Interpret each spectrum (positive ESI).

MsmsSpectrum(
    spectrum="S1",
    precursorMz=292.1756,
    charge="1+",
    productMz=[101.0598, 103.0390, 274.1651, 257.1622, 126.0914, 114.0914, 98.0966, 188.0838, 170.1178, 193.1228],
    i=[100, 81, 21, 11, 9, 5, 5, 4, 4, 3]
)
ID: Fragment formulas: 274.1651 C13H24NO5+, 103.0390 C4H7O3+, 101.0598 C5H9O2+. Tentative composition C13H26NO6+. Elutes at 4.3 min.

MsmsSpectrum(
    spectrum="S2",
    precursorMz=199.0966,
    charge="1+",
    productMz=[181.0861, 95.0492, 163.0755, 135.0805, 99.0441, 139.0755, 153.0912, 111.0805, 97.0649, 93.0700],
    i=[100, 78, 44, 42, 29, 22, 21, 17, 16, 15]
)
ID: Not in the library, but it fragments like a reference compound (CC=CC(CC(=O)O)CC(=O)O) offset by +26.0157 = +C2H2. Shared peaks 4, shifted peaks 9. Formula C10H14O4, [M+H]+. Treat the relationship as a lead only. Elutes at 3.8 min.

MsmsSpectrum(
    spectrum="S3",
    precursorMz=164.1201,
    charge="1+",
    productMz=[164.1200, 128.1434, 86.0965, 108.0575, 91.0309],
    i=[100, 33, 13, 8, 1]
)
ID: Ion C8H19ClN+, likely [M+H]+ of C8H18ClN; structure open. Class: Organonitrogen compounds. Elutes at 3.5 min.
Structure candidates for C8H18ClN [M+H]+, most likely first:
  N-butyl-3-chlorobutan-1-amine, CCCCNCCC(C)Cl, p=0.14
  N-butyl-2-chlorobutan-1-amine, CCCCNCC(Cl)CC, p=0.04
  not listed, p=0.82

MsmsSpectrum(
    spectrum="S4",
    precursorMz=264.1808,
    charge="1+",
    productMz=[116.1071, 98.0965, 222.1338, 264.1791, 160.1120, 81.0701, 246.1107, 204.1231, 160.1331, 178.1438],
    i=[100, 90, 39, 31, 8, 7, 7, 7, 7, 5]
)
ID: The ion is C12H26NO5+. Elutes at 3.8 min.

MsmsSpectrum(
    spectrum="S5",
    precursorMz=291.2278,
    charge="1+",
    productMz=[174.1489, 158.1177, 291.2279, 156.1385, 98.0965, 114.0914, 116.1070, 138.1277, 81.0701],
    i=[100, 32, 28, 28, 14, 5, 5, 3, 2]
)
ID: Ion C14H31N2O4+, likely [M+H]+ of C14H30N2O4; structure open. Class: Carboxylic acids and derivatives. Elutes at 3.6 min.

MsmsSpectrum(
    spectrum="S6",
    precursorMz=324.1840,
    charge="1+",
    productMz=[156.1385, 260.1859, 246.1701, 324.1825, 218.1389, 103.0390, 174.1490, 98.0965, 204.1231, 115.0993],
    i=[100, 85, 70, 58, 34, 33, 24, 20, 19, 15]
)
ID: Peaks explained: 260.1859 C13H26NO4+, 246.1701 C12H24NO4+, 218.1389 C10H20NO4+, 174.1490 C9H20NO2+, 156.1385 C9H18NO+, 103.0390 C4H7O3+. C14H30NO5S+ fits the precursor and fragments; [M+H]+ of C14H29NO5S. Structure not assigned. Elutes at 3.7 min.

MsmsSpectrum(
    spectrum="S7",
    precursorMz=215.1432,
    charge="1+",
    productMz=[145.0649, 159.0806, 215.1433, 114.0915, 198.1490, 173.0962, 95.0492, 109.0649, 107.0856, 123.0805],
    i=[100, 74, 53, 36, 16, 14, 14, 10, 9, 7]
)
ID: The ion is C15H19O+. Elutes at 4.0 min.

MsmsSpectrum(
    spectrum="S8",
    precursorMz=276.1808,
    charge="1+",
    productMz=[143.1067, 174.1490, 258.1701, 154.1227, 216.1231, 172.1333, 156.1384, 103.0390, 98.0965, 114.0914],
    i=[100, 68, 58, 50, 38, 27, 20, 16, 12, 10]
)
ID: Tentative composition C13H26NO5+. Elutes at 3.9 min.

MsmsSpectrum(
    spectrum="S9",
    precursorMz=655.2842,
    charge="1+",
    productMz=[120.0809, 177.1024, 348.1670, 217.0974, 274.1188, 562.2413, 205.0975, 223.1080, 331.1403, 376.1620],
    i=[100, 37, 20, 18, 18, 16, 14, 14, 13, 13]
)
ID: Assigned ions: 562.2413 C28H32N7O6+, 348.1670 C16H22N5O4+, 274.1188 C14H16N3O3+, 217.0974 C12H13N2O2+, 177.1024 C10H13N2O+, 120.0809 C8H10N+. Ion C30H39N8O9+, likely [M+H]+ of C30H38N8O9; structure open. Class: Polypeptides. Elutes at 4.2 min.

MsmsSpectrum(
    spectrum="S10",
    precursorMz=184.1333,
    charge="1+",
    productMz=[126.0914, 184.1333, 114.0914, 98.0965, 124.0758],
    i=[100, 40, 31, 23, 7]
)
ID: The ion is C10H18NO2+. Elutes at 4.1 min.

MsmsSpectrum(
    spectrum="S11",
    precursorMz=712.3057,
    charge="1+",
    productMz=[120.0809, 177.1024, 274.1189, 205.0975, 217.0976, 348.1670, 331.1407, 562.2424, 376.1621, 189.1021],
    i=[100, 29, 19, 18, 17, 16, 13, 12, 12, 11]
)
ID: Main product ions: 274.1189 C14H16N3O3+, 177.1024 C10H13N2O+, 120.0809 C8H10N+. Ion C32H42N9O10+, likely [M+H]+ of C32H41N9O10; structure open. Class: Polypeptides. Elutes at 4.1 min.

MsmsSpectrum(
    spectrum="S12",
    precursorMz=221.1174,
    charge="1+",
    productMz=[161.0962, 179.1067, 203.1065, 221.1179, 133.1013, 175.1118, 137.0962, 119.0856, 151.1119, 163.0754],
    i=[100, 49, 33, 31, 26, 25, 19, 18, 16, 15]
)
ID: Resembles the [M+H]+ spectrum of Eremofortin B (CC(C)=C1CC2(C)C(=CC1=O)C1OC1C(O)C2C, m/z 249.1485); the precursor differs by -C2H4. 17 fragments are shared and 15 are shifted. Formula C13H16O3, [M+H]+. The link is tentative. Elutes at 4.2 min.

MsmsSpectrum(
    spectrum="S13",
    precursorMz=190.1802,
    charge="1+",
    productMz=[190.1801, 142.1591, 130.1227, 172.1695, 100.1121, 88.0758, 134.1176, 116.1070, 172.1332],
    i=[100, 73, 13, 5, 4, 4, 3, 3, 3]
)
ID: The ion is C10H24NO2+. Class: Organonitrogen compounds. Elutes at 3.7 min.

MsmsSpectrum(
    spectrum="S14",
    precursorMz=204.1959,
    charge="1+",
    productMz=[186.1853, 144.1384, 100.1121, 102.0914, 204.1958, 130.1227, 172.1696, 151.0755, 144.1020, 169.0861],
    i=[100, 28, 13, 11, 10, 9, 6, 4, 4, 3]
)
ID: Tentative composition C11H26NO2+. Elutes at 3.7 min.

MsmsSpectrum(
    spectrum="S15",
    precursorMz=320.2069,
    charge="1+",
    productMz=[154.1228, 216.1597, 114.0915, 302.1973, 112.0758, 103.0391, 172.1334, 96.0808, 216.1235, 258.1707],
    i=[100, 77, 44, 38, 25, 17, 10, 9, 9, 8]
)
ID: Tentative composition C15H30NO6+. Elutes at 4.0 min.

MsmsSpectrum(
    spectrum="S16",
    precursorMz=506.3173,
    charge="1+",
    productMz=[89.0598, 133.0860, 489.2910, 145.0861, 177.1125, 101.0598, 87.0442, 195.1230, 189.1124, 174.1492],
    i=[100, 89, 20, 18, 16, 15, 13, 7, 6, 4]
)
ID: Main product ions: 133.0860 C6H13O3+, 89.0598 C4H9O2+. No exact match. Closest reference: undecaethylene glycol, OCCOCCOCCOCCOCCOCCOCCOCCOCCOCCOCCO ([M+NH4]+ 520.3328), shifted by -14.0157 (-CH2). (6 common, 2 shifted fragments) That gives C21H44O12 ([M+NH4]+). The scaffold is a hypothesis. Elutes at 3.8 min.

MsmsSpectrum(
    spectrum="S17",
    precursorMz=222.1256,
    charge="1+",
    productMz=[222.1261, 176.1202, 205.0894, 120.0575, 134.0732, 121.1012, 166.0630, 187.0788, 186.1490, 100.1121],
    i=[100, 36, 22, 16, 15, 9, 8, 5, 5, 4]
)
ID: Peaks explained: 176.1202 C9H19ClN+, 134.0732 C6H13ClN+, 120.0575 C5H11ClN+. Ion C10H21ClNO2+, likely [M+H]+ of C10H20ClNO2; structure open. Class: Carboxylic acids and derivatives. Elutes at 3.9 min.

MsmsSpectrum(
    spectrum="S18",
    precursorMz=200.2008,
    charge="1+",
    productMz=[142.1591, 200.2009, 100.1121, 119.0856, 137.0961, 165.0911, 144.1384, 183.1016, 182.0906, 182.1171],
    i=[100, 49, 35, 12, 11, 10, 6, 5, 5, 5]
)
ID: Fragment formulas: 142.1591 C9H20N+, 100.1121 C6H14N+. Ion C12H26NO+, likely [M+H]+ of C12H25NO; structure open. Elutes at 3.7 min.
Structure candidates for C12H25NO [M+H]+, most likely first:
  4-(dibutylamino)butan-2-one, CCCCN(CCCC)CCC(C)=O, p=0.11
  not listed, p=0.89

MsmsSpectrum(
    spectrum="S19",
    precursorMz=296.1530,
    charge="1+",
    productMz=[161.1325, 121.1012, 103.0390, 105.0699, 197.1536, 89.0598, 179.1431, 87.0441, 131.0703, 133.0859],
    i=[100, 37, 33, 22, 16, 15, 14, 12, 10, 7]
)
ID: Tentative composition C12H26NO5S+. Elutes at 3.6 min.

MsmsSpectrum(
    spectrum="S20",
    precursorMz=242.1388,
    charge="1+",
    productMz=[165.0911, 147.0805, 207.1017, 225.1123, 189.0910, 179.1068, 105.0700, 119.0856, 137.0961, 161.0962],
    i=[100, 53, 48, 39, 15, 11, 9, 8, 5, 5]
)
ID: Peaks explained: 165.0911 C10H13O2+, 147.0805 C10H11O+. The ion is C12H20NO4+. Elutes at 4.2 min.

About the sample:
Source given for the study: environmental samples
Mass spectrometer: Q Exactive
Study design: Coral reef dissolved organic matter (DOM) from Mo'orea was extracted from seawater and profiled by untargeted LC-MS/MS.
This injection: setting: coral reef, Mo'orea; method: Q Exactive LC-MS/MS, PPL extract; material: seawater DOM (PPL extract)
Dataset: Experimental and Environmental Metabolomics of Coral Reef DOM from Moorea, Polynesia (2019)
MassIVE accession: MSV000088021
